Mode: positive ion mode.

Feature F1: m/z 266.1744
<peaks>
[249.1475:15] [C15H21O3+ loss of NH3]
[231.1373:50] [C15H19O2+ loss of H2O + NH3]
[213.1267:22] [C15H17O+ loss of 2 H2O + NH3]
[195.1161:16] [C15H15+ loss of H9NO3]
[191.1059:16] [C12H15O2+ loss of C3H9NO]
[189.1267:32] [C13H17O+ loss of C2H7NO2]
[185.1319:100] [C14H17+ loss of CH7NO3]
[175.0748:22]
[161.0956:18] [C11H13O+ loss of C4H11NO2]
[145.1007:28]
</peaks>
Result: C15H24NO3+; most likely C15H20O3 as [M+NH4]+. No structure assigned. Likely class: Prenol lipids. RT = 476 s.
Candidates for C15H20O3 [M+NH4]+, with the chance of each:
0.29 parthenolide, C=C1C(=O)OC2C1CCC(C)=CCCC1(C)OC21
0.04 C=C1C(=O)OC2CC(C)C(CCC(C)=O)=CCC12
0.67 something else

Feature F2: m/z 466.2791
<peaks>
[466.2793:73] [precursor]
[448.2682:100] [C25H38NO6+ loss of H2O]
[234.1481:11] [C14H20NO2+]
[222.1485:6] [C13H20NO2+]
[142.0858:10] [C7H12NO2+]
[128.0700:4] [C6H10NO2+]
[124.0754:9] [C7H10NO+]
[119.0852:4] [C9H11+]
[102.0547:19] [C4H8NO2+]
[84.0442:10] [C4H6NO+]
</peaks>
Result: Ion formula C25H40NO7+; adduct and structure open. RT = 471 s

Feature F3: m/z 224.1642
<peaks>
[224.1639:100] [precursor]
[206.1534:75] [C13H20NO+ loss of H2O]
[178.1219:5] [C11H16NO+ loss of C2H6O]
[164.1065:24] [C10H14NO+ loss of C3H8O]
[163.0988:4]
[159.9687:2]
[152.1065:4] [C9H14NO+ loss of C4H8O]
[150.0909:3] [C9H12NO+ loss of C4H10O]
[141.9581:2]
[136.0752:2]
</peaks>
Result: C13H22NO2+; most likely C13H21NO2 as [M+H]+. No structure assigned. RT = 476 s

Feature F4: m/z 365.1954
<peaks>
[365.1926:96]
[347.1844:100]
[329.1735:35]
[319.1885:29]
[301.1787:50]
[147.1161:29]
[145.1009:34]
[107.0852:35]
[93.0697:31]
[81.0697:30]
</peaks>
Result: Not annotated. RT = 481 s

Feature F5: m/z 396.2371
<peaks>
[396.2376:17] [precursor]
[179.1425:33] [C12H19O+]
[165.0906:38] [C10H13O2+]
[139.1112:14] [C9H15O+]
[123.0800:16] [C8H11O+]
[121.1008:14]
[107.0852:14] [C8H11+]
[95.0852:22] [C7H11+]
[95.0489:16] [C6H7O+]
[83.0490:100] [C5H7O+]
</peaks>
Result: Ion formula C21H34NO6+; adduct and structure open. RT = 485 s

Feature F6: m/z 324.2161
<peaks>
[307.1886:9] [C18H27O4+ loss of NH3]
[289.1782:19] [C18H25O3+ loss of H2O + NH3]
[233.1165:5]
[231.1372:6] [C15H19O2+ loss of C3H11NO2]
[203.1424:5] [C14H19O+ loss of C4H11NO3]
[151.0750:100] [C9H11O2+ loss of C9H19NO2]
[137.0957:6] [C9H13O+ loss of C9H17NO3]
[109.1009:91] [C8H13+]
[109.0645:50] [C7H9O+]
[95.0489:5] [C6H7O+]
</peaks>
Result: Ion formula C18H30NO4+; adduct and structure open. RT = 468 s

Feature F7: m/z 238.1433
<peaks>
[238.1437:99] [precursor]
[221.1540:7]
[220.1400:7]
[197.1169:7] [C11H17O3+ loss of C2H3N]
[178.1219:100] [C11H16NO+ loss of C2H4O2]
[174.1352:5]
[160.1208:5]
[137.0959:6] [C9H13O+ loss of C4H7NO2]
[109.1009:5] [C8H13+ loss of C5H7NO3]
[109.0646:5] [C7H9O+ loss of C6H11NO2]
</peaks>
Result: Ion formula C13H20NO3+; adduct and structure open. RT = 486 s

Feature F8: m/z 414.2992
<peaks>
[414.2997:100] [precursor]
[396.2891:17] [C26H38NO2+ loss of H2O]
[320.2579:7] [C20H34NO2+ loss of C6H6O]
[109.0644:5] [C7H9O+]
[107.0853:6] [C8H11+]
[98.0961:7] [C6H12N+]
[96.0805:84] [C6H10N+]
[95.0852:5] [C7H11+]
[95.0488:6] [C6H7O+]
[93.0697:5] [C7H9+]
</peaks>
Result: Ion formula C26H40NO3+; adduct and structure open. RT = 485 s

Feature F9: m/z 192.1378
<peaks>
[192.1376:93] [precursor]
[128.0188:2]
[119.0488:100] [C8H7O+ loss of C4H11N]
[100.0753:6] [C5H10NO+ loss of C7H8]
[94.0649:13] [C6H8N+ loss of C6H10O]
</peaks>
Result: [M+H]+ of C12H17NO: DEET, CCN(CC)C(=O)c1cccc(C)c1. RT = 467 s.
Candidates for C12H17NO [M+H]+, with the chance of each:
0.93 DEET, CCN(CC)C(=O)c1cccc(C)c1
0.07 something else

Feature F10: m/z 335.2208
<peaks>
[335.2203:69] [precursor]
[317.2103:100] [C20H29O3+ loss of H2O]
[305.2097:50] [C19H29O3+ loss of CH2O]
[299.1996:48] [C20H27O2+ loss of 2 H2O]
[243.1373:36]
[219.1375:33] [C14H19O2+ loss of C6H12O2]
[205.1218:36] [C13H17O2+ loss of C7H14O2]
[173.1320:41] [C13H17+ loss of C7H14O4]
[159.1165:32] [C12H15+ loss of C8H16O4]
[95.0852:34] [C7H11+]
</peaks>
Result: C20H31O4+; most likely C20H30O4 as [M+H]+. No structure assigned. RT = 479 s

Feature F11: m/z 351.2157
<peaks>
[351.2151:47] [precursor]
[333.2057:16] [C20H29O4+ loss of H2O]
[315.1952:15] [C20H27O3+ loss of 2 H2O]
[287.1998:9] [C19H27O2+ loss of CH2O2 + H2O]
[233.1530:48] [C15H21O2+ loss of C5H10O3]
[215.1426:100] [C15H19O+ loss of C5H12O4]
[203.1427:32] [C14H19O+ loss of C6H12O4]
[173.0957:9] [C12H13O+ loss of C8H18O4]
[161.0957:19] [C11H13O+ loss of C9H18O4]
[149.0958:15] [C10H13O+]
</peaks>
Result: Ion formula C20H31O5+; adduct and structure open. RT = 479 s

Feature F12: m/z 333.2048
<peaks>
[333.2038:100] [precursor]
[315.1943:36] [C20H27O3+ loss of H2O]
[315.1577:36]
[287.1628:22] [C18H23O3+ loss of C2H6O]
[269.1527:21] [C18H21O2+ loss of C2H8O2]
[159.1164:19] [C12H15+ loss of C8H14O4]
[133.1009:21]
[121.1006:21]
[107.0852:25] [C8H11+]
[95.0852:22] [C7H11+]
</peaks>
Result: Ion formula C20H29O4+; adduct and structure open. RT = 461 s

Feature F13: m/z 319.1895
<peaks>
[319.1886:100] [precursor]
[301.1783:54] [C19H25O3+ loss of H2O]
[301.1419:28]
[273.1836:25] [C18H25O2+ loss of CH2O2]
[273.1474:22] [C17H21O3+ loss of C2H6O]
[255.1732:22] [C18H23O+ loss of CH2O2 + H2O]
[159.1167:23] [C12H15+ loss of C7H12O4]
[157.1009:21] [C12H13+ loss of C7H14O4]
[119.0851:23] [C9H11+]
[109.1008:25] [C8H13+]
</peaks>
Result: Ion formula C19H27O4+; adduct and structure open. RT = 465 s

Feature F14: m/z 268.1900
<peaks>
[268.1887:14] [precursor]
[251.1633:43] [C15H23O3+ loss of NH3]
[233.1529:100] [C15H21O2+ loss of H2O + NH3]
[215.1425:11] [C15H19O+ loss of 2 H2O + NH3]
[205.1581:67] [C14H21O+ loss of CH5NO2]
[187.1475:75] [C14H19+ loss of CH7NO3]
[159.1164:98] [C12H15+ loss of C3H11NO3]
[147.1163:16] [C11H15+ loss of C4H11NO3]
[119.0852:14] [C9H11+ loss of C6H15NO3]
[85.0646:26] [C5H9O+ loss of C10H17NO2]
</peaks>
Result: C15H26NO3+; most likely C15H22O3 as [M+NH4]+. No structure assigned. RT = 482 s

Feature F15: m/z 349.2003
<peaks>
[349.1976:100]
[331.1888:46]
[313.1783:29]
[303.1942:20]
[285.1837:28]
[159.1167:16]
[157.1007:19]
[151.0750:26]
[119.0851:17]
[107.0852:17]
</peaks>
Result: Unknown. RT = 473 s

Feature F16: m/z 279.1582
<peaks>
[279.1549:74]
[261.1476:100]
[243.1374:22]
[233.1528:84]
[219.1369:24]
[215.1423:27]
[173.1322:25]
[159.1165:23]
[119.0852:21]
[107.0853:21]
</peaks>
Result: Unassigned. RT = 477 s

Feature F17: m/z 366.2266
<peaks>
[349.2008:50] [C20H29O5+ loss of NH3]
[349.1633:66]
[331.1894:100] [C20H27O4+ loss of H2O + NH3]
[331.1523:50]
[313.1784:43] [C20H25O3+ loss of 2 H2O + NH3]
[313.1423:20]
[303.1577:31] [C18H23O4+ loss of C2H9NO]
[285.1837:55] [C19H25O2+ loss of CH7NO3]
[285.1476:30] [C18H21O3+ loss of C2H11NO2]
[119.0851:21] [C9H11+]
</peaks>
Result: C20H32NO5+; most likely C20H28O5 as [M+NH4]+. No structure assigned. RT = 461 s

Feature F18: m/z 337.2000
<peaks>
[337.1988:100] [precursor]
[319.1888:31] [C19H27O4+ loss of H2O]
[301.1785:24] [C19H25O3+ loss of 2 H2O]
[273.1842:20] [C18H25O2+ loss of CH2O2 + H2O]
[235.1323:58] [C14H19O3+ loss of C5H10O2]
[151.0750:27] [C9H11O2+ loss of C10H18O3]
[121.1009:22]
[119.0852:23] [C9H11+]
[109.1011:22] [C8H13+]
[107.0853:27] [C8H11+]
</peaks>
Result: Tentative composition C19H29O5+. RT = 470 s

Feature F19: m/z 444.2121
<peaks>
[427.1850:28] [C23H27N2O6+ loss of NH3]
[234.1119:100] [C13H16NO3+]
[173.0957:19] [C12H13O+]
[161.0957:6] [C11H13O+]
[147.0801:4]
[135.0800:6] [C9H11O+]
[100.0390:3]
</peaks>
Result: Ion formula C23H30N3O6+; adduct and structure open. RT = 482 s

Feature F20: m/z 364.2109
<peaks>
[364.2154:9]
[347.1843:100] [C20H27O5+ loss of NH3]
[329.1732:38] [C20H25O4+ loss of H2O + NH3]
[311.1632:11] [C20H23O3+ loss of 2 H2O + NH3]
[301.1783:7] [C19H25O3+ loss of CH5NO2]
[283.1679:13] [C19H23O2+ loss of CH7NO3]
[271.1687:5] [C18H23O2+ loss of C2H7NO3]
[145.1007:6]
[107.0852:13] [C8H11+]
[79.0541:6] [C6H7+]
</peaks>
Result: C20H30NO5+; most likely C20H26O5 as [M+NH4]+. No structure assigned. RT = 463 s
